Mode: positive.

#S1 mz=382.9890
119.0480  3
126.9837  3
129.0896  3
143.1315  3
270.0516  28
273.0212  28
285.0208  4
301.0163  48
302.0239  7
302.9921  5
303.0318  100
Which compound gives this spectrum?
Likely formula C15H10O8S2 ([M+H]+, ion C15H11O8S2+). Confidence 0.91. Eluted at 547 s.
Fragment ions: 270.0516 C15H10O5+•; 273.0212 C14H9O4S+; 285.0208 C15H9O4S+; 301.0163 C15H9O5S+; 303.0318 C15H11O5S+

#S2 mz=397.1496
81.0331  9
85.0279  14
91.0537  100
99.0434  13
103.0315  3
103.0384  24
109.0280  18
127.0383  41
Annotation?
Ion formula C19H25O9+; adduct and structure open. Confidence 0.99. Eluted at 564 s.
Fragment ions: 81.0331 C5H5O+; 85.0279 C4H5O2+; 91.0537 C7H7+; 99.0434 C5H7O2+; 103.0384 C4H7O3+; 109.0280 C6H5O2+; 127.0383 C6H7O3+
Structure candidates, most likely first: CC(O)(CC(=O)O)CC(=O)OCC1OC(OCc2ccccc2)C(O)C(O)C1O as [M+H-H2O]+ (0.30); CC(=O)OCC1OC(OCc2ccccc2)C(O)C(OC(C)=O)C1OC(C)=O as [M+H]+ (0.12); not listed (0.58)

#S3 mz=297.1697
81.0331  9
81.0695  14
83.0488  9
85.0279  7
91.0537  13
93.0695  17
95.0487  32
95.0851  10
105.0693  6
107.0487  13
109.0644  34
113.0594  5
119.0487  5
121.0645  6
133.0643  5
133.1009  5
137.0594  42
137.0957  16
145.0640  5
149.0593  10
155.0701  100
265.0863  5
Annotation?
Ion formula C16H25O5+; adduct and structure open. Confidence 0.99. Eluted at 568 s.
Fragment ions: 81.0331 C5H5O+; 81.0695 C6H9+; 83.0488 C5H7O+; 85.0279 C4H5O2+; 91.0537 C7H7+; 93.0695 C7H9+; 95.0487 C6H7O+; 95.0851 C7H11+; 105.0693 C8H9+; 107.0487 C7H7O+; 109.0644 C7H9O+; 113.0594 C6H9O2+; 119.0487 C8H7O+; 121.0645 C8H9O+; 133.0643 C9H9O+; 133.1009 C10H13+; 137.0594 C8H9O2+; 137.0957 C9H13O+; 145.0640 C10H9O+; 149.0593 C9H9O2+; 155.0701 C8H11O3+

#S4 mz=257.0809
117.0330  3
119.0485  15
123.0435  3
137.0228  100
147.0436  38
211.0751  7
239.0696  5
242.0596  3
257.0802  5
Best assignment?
Putatively isoliquiritigenin (C15H12O4, [M+H]+): O=C(C=Cc1ccc(O)cc1)c1ccc(O)cc1O The spectrum does not separate it from Liquiritigenin (O=C1CC(c2ccc(O)cc2)Oc2cc(O)ccc21). (Phenylpropanoids and polyketides > Linear 1,3-diarylpropanoids). Eluted at 571 s.
Fragment ions: 117.0330 C8H5O+; 119.0485 C8H7O+; 123.0435 C7H7O2+; 137.0228 C7H5O3+; 147.0436 C9H7O2+; 211.0751 C14H11O2+; 239.0696 C15H11O3+; 257.0802 C15H13O4+ (precursor)

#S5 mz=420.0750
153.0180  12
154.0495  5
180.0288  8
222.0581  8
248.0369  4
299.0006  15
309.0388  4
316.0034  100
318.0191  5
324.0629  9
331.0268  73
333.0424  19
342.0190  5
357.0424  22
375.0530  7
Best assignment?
Ion formula C19H18NO8S+; adduct and structure open. Confidence 0.97. Eluted at 580 s.
Fragment ions: 153.0180 C7H5O4+; 154.0495 C7H8NO3+; 180.0288 C8H6NO4+; 222.0581 C11H12NO2S+; 248.0369 C12H10NO3S+; 309.0388 C17H9O6+; 316.0034 C15H8O6S+•; 331.0268 C16H11O6S+; 333.0424 C16H13O6S+; 357.0424 C18H13O6S+; 375.0530 C18H15O7S+

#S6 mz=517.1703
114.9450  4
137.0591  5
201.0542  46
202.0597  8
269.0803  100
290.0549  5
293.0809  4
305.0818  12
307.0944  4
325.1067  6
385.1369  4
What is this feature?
Ion formula C26H29O11+; adduct and structure open. Confidence 0.96. Eluted at 581 s.
Fragment ions: 137.0591 C8H9O2+; 201.0542 C12H9O3+; 269.0803 C16H13O4+; 307.0944 C19H15O4+; 325.1067 C19H17O5+

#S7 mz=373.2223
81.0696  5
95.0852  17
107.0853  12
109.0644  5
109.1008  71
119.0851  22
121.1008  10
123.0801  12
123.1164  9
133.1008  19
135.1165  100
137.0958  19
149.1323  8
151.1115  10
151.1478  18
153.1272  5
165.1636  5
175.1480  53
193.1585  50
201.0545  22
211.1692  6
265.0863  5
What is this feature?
Likely formula C19H32O7 ([M+H]+, ion C19H33O7+). Class: Fatty Acyls. Confidence 0.83. Eluted at 584 s.
Fragment ions: 81.0696 C6H9+; 95.0852 C7H11+; 107.0853 C8H11+; 109.0644 C7H9O+; 109.1008 C8H13+; 119.0851 C9H11+; 121.1008 C9H13+; 123.0801 C8H11O+; 123.1164 C9H15+; 133.1008 C10H13+; 135.1165 C10H15+; 137.0958 C9H13O+; 149.1323 C11H17+; 151.1115 C10H15O+; 151.1478 C11H19+; 153.1272 C10H17O+; 165.1636 C12H21+; 175.1480 C13H19+; 193.1585 C13H21O+; 201.0545 C12H9O3+; 211.1692 C13H23O2+

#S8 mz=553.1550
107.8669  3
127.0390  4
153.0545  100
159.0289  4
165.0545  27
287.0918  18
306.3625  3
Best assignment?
Likely formula C25H28O14 ([M+H]+, ion C25H29O14+). Class: Flavonoids. Confidence 0.98. Eluted at 584 s.
Fragment ions: 153.0545 C8H9O3+; 165.0545 C9H9O3+

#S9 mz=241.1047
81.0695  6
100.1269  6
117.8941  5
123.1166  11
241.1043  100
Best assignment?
Likely formula C10H18O5 ([M+Na]+, ion C10H18NaO5+). Another ion of the same compound would help confirm this. Confidence 0.92. Eluted at 586 s.
Fragment ions: 81.0695 C6H9+; 123.1166 C9H15+; 241.1043 C10H18NaO5+ (precursor)

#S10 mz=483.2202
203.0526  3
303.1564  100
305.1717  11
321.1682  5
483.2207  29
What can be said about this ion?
Likely formula C22H36O10 ([M+Na]+, ion C22H36NaO10+). Confidence 0.97. Eluted at 590 s.
Fragment ions: 303.1564 C16H24NaO4+; 305.1717 C16H26NaO4+; 321.1682 C18H25O5+; 483.2207 C22H36NaO10+ (precursor)

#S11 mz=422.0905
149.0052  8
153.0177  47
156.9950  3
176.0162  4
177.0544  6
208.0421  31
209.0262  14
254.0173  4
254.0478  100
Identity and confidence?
Ion formula probably C19H20NO8S+. Confidence 0.53. Eluted at 590 s.
Fragment ions: 149.0052 C8H5OS+; 153.0177 C7H5O4+; 177.0544 C10H9O3+; 208.0421 C10H10NO2S+; 209.0262 C10H9O3S+; 254.0478 C11H12NO4S+

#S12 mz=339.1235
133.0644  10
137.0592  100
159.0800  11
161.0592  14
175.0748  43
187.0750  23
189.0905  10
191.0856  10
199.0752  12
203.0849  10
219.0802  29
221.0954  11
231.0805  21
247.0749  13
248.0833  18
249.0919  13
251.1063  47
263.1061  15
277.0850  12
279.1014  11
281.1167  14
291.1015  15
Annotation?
Ion formula C20H19O5+; adduct and structure open. Confidence 0.99. Eluted at 591 s.
Fragment ions: 133.0644 C9H9O+; 137.0592 C8H9O2+; 159.0800 C11H11O+; 161.0592 C10H9O2+; 175.0748 C11H11O2+; 187.0750 C12H11O2+; 189.0905 C12H13O2+; 191.0856 C15H11+; 199.0752 C13H11O2+; 203.0849 C16H11+; 219.0802 C16H11O+; 221.0954 C16H13O+; 231.0805 C17H11O+; 247.0749 C17H11O2+; 248.0833 C17H12O2+•; 251.1063 C17H15O2+; 263.1061 C18H15O2+; 277.0850 C18H13O3+; 279.1014 C18H15O3+; 281.1167 C18H17O3+; 291.1015 C19H15O3+

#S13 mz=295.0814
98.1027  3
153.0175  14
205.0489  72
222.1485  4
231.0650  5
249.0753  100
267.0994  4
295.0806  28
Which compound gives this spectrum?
Likely formula C14H14O7 ([M+H]+, ion C14H15O7+). Class: Benzopyrans. Confidence 0.99. Eluted at 595 s.
Fragment ions: 153.0175 C7H5O4+; 205.0489 C11H9O4+; 231.0650 C13H11O4+; 249.0753 C13H13O5+; 295.0806 C14H15O7+ (precursor)
Structure candidates for C14H14O7 [M+H]+, most likely first: O=C(O)C(O)CCCc1cc(=O)c2c(O)cc(O)cc2o1 (in silico) (0.15); not listed (0.85)

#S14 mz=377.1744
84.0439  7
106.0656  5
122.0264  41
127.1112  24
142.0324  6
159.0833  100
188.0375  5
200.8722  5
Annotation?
Likely formula C16H28N2O6S ([M+H]+, ion C16H29N2O6S+). Class: Carboxylic acids and derivatives. Confidence 0.91. Eluted at 598 s.
Fragment ions: 84.0439 C4H6NO+; 106.0656 C7H8N+; 122.0264 C3H8NO2S+; 127.1112 C8H15O+; 142.0324 C6H8NOS+; 159.0833 C8H15OS+; 188.0375 C7H10NO3S+

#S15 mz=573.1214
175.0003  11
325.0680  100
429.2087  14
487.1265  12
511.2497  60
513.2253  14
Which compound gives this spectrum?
Likely formula C25H26O14 ([M+Na]+, ion C25H26NaO14+). Confidence 0.97. Eluted at 627 s.
Fragment ions: 175.0003 C7H4NaO4+; 325.0680 C16H14NaO6+

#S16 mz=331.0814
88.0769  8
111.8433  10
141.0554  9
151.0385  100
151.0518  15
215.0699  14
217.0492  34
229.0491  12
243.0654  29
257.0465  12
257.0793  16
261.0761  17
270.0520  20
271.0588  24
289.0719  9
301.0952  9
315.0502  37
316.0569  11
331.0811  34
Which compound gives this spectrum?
Ion formula C17H15O7+; adduct and structure open. Confidence 1.00. Eluted at 628 s.
Fragment ions: 151.0385 C8H7O3+; 215.0699 C13H11O3+; 217.0492 C12H9O4+; 229.0491 C13H9O4+; 257.0793 C15H13O4+; 270.0520 C15H10O5+•; 271.0588 C15H11O5+; 316.0569 C16H12O7+•; 331.0811 C17H15O7+ (precursor)

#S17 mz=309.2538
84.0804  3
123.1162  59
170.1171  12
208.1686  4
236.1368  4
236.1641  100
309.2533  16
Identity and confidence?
Likely formula C18H32N2O2 ([M+H]+, ion C18H33N2O2+). Confidence 0.97. Eluted at 637 s.
Fragment ions: 123.1162 C9H15+; 170.1171 C9H16NO2+; 208.1686 C13H22NO+; 236.1641 C14H22NO2+; 309.2533 C18H33N2O2+ (precursor)

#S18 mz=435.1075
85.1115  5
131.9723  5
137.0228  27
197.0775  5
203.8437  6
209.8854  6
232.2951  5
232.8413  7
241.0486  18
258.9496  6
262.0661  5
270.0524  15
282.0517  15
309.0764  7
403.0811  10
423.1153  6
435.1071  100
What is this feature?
Unknown. Eluted at 646 s.

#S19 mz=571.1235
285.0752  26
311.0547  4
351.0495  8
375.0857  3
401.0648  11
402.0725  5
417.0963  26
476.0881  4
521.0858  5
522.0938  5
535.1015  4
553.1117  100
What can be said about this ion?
Likely formula C31H22O11 ([M+H]+, ion C31H23O11+). Confidence 0.87. Eluted at 647 s.
Fragment ions: 285.0752 C16H13O5+; 351.0495 C19H11O7+; 401.0648 C23H13O7+; 417.0963 C24H17O7+; 521.0858 C30H17O9+; 535.1015 C31H19O9+; 553.1117 C31H21O10+

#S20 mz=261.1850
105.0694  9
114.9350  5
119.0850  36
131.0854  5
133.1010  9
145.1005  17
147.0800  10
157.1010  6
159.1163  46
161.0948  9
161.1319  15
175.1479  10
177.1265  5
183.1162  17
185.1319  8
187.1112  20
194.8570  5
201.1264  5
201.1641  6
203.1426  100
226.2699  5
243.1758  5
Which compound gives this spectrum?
Ion formula C17H25O2+; adduct and structure open. Confidence 0.99. Eluted at 655 s.
Fragment ions: 105.0694 C8H9+; 119.0850 C9H11+; 131.0854 C10H11+; 133.1010 C10H13+; 145.1005 C11H13+; 147.0800 C10H11O+; 157.1010 C12H13+; 159.1163 C12H15+; 161.0948 C11H13O+; 161.1319 C12H17+; 175.1479 C13H19+; 177.1265 C12H17O+; 183.1162 C14H15+; 185.1319 C14H17+; 187.1112 C13H15O+; 201.1264 C14H17O+; 203.1426 C14H19O+

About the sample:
Source: Sorghum bicolor
MS platform: Orbitrap Fusion
Study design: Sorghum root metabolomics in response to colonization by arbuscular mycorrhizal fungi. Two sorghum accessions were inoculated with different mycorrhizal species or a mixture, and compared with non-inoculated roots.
Sample metadata: material: root; strain: accession PI29; method: HSS T3 reversed-phase LC, positive ESI, Orbitrap Fusion
Dataset: Sorghum Root Metabolomics
